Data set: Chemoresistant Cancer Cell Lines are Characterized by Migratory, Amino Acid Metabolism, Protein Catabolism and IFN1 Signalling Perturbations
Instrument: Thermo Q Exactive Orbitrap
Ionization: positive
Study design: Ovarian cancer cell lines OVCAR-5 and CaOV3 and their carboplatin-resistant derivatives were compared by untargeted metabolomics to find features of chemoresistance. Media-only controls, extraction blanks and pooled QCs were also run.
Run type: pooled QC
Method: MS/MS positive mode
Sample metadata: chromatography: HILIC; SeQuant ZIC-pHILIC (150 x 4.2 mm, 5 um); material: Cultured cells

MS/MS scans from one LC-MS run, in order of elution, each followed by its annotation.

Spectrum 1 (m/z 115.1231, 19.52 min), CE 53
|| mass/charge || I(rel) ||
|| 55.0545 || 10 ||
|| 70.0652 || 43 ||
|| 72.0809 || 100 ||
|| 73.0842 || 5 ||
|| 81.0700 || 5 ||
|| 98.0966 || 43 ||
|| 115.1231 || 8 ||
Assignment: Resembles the [M+H]+ spectrum of N-Methylputrescine (CNCCCCN, m/z 103.1230); the precursor differs by +C. Likely C6H14N2, observed as [M+H]+. The formula is firmer than the structure.
Peak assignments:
  115.1231 C6H15N2+ (precursor)
  98.0966 C6H12N+ loss of NH3
  72.0809 C4H10N+ loss of C2H5N
  70.0652 C4H8N+ loss of C2H7N
  55.0545 C4H7+ loss of C2H8N2

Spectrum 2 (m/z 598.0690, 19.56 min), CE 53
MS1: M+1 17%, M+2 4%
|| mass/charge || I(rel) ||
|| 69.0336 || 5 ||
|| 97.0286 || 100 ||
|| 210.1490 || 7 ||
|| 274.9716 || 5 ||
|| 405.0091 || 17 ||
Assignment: C15H26N3O18P2+; most likely C15H22N2O18P2 as [M+NH4]+. No structure assigned. Class: Pyrimidine nucleotides. (p = 0.97).
Peak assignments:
  405.0091 C9H15N2O12P2+
  274.9716 C5H9O9P2+
  210.1490 C12H20NO2+
  97.0286 C5H5O2+
  69.0336 C4H5O+
Chance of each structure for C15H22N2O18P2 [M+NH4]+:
  Uridine 5'-diphosphoglucuronic acid, O=C(O)C1OC(OP(=O)(O)OP(=O)(O)OCC2OC(n3ccc(=O)[nH]c3=O)C(O)C2O)C(O)C(O)C1O (0.30)
  O=CC(O)C(O)C(O)C(O)C(=O)OP(=O)(OCC1OC(n2ccc(=O)[nH]c2=O)C(O)C1O)OP(=O)(O)O (0.07)
  O=C(O)C1OC(OC2C(COP(=O)(O)OP(=O)(O)O)OC(n3ccc(=O)[nH]c3=O)C2O)C(O)C(O)C1O (0.06)
  O=C(O)C1OC(O)C(OP(=O)(O)OP(=O)(O)OCC2OC(n3ccc(=O)[nH]c3=O)C(O)C2O)C(O)C1O (0.05)
  other (0.52)

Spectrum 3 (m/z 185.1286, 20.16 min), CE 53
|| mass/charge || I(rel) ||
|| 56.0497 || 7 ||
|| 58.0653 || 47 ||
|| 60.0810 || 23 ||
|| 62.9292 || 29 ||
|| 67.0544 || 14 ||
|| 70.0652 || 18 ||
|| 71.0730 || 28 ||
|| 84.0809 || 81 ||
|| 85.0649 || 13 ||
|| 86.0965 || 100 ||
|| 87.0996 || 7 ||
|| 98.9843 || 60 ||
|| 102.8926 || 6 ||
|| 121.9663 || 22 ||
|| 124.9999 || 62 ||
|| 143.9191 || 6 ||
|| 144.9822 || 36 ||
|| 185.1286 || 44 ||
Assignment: Composition C9H17N2O2+; not identified further. (p = 0.92).
Peak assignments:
  185.1286 C9H17N2O2+ (precursor)
  86.0965 C5H12N+ loss of C4H5NO2
  85.0649 C5H9O+
  84.0809 C5H10N+
  70.0652 C4H8N+
  67.0544 C5H7+
  60.0810 C3H10N+
  58.0653 C3H8N+
  56.0497 C3H6N+

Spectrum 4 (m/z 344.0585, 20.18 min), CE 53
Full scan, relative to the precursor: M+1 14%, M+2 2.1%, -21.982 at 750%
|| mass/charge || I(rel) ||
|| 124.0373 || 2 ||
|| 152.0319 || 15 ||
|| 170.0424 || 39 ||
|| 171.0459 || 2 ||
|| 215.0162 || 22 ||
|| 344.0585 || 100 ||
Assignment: Composition C11H15NNaO10+; not identified further. (p = 0.99).
Peak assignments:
  344.0585 C11H15NNaO10+ (precursor)
  215.0162 C6H8NaO7+
  170.0424 C5H9NNaO4+
  152.0319 C5H7NNaO3+
  124.0373 C4H7NNaO2+

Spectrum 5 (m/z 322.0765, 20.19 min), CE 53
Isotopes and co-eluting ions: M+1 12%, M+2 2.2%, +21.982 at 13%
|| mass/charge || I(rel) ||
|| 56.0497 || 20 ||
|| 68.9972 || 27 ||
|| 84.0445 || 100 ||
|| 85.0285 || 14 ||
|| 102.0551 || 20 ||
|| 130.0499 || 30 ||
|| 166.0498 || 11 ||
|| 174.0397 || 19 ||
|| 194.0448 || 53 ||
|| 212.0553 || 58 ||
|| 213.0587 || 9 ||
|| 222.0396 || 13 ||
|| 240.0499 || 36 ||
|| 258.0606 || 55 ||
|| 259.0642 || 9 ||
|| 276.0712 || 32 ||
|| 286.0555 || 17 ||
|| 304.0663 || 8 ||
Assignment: Composition C11H16NO10+; not identified further. (p = 1.00).
Peak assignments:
  304.0663 C11H14NO9+ loss of H2O
  286.0555 C11H12NO8+ loss of 2 H2O
  276.0712 C10H14NO8+ loss of CH2O2
  258.0606 C10H12NO7+ loss of CH2O2 + H2O
  240.0499 C10H10NO6+ loss of CH6O4
  222.0396 C10H8NO5+
  212.0553 C9H10NO5+
  194.0448 C9H8NO4+
  174.0397 C6H8NO5+
  166.0498 C8H8NO3+
  130.0499 C5H8NO3+
  102.0551 C4H8NO2+
  85.0285 C4H5O2+
  84.0445 C4H6NO+
  68.9972 C3HO2+
  56.0497 C3H6N+

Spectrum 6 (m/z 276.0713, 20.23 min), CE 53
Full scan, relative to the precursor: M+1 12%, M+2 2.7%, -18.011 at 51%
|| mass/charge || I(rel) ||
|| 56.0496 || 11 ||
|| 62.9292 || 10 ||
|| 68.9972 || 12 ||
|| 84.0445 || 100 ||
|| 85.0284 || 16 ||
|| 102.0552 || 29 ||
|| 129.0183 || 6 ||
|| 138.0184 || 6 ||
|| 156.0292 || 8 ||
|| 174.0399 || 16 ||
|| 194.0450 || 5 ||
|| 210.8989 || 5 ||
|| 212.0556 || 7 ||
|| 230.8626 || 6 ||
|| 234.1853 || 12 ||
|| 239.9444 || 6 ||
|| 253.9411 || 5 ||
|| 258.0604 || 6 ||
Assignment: Composition C10H14NO8+; not identified further. (p = 1.00) Possibly an in-source product of 5.
Peak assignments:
  258.0604 C10H12NO7+ loss of H2O
  212.0556 C9H10NO5+ loss of CH2O2 + H2O
  194.0450 C9H8NO4+ loss of CH6O4
  174.0399 C6H8NO5+
  156.0292 C6H6NO4+
  138.0184 C6H4NO3+
  129.0183 C5H5O4+
  102.0552 C4H8NO2+
  85.0284 C4H5O2+
  84.0445 C4H6NO+
  68.9972 C3HO2+
  56.0496 C3H6N+

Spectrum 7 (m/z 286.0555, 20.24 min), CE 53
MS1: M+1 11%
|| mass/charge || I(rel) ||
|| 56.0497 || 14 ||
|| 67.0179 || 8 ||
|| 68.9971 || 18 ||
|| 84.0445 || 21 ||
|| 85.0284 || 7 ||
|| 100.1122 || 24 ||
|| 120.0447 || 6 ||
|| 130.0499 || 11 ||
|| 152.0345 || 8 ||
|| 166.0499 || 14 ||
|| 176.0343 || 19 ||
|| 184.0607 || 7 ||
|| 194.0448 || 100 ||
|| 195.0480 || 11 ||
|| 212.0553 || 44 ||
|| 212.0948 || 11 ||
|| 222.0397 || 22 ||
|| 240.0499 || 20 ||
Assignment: Composition C11H12NO8+; not identified further. (p = 0.99) Possibly an in-source product of 5.
Peak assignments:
  240.0499 C10H10NO6+ loss of CH2O2
  222.0397 C10H8NO5+ loss of CH2O2 + H2O
  212.0553 C9H10NO5+ loss of C2H2O3
  194.0448 C9H8NO4+ loss of C2H4O4
  184.0607 C8H10NO4+
  176.0343 C9H6NO3+
  166.0499 C8H8NO3+
  152.0345 C7H6NO3+
  130.0499 C5H8NO3+
  120.0447 C7H6NO+
  85.0284 C4H5O2+
  84.0445 C4H6NO+
  68.9971 C3HO2+
  67.0179 C4H3O+
  56.0497 C3H6N+

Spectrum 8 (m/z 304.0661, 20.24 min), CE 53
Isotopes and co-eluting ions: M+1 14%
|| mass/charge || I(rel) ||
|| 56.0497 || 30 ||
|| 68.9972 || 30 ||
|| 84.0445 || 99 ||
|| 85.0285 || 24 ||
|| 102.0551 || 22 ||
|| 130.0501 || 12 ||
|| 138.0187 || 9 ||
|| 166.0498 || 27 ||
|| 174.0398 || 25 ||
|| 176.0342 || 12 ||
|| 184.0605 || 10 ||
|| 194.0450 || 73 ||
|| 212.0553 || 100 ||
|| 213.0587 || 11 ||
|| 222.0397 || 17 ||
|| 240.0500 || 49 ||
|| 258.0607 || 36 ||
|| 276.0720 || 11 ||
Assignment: Composition C11H14NO9+; not identified further. (p = 1.00).
Peak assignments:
  276.0720 C10H14NO8+ loss of CO
  258.0607 C10H12NO7+ loss of CH2O2
  240.0500 C10H10NO6+ loss of CH2O2 + H2O
  222.0397 C10H8NO5+ loss of CH6O4
  212.0553 C9H10NO5+ loss of C2H4O4
  194.0450 C9H8NO4+
  184.0605 C8H10NO4+
  176.0342 C9H6NO3+
  174.0398 C6H8NO5+
  166.0498 C8H8NO3+
  138.0187 C6H4NO3+
  130.0501 C5H8NO3+
  102.0551 C4H8NO2+
  85.0285 C4H5O2+
  84.0445 C4H6NO+
  68.9972 C3HO2+
  56.0497 C3H6N+
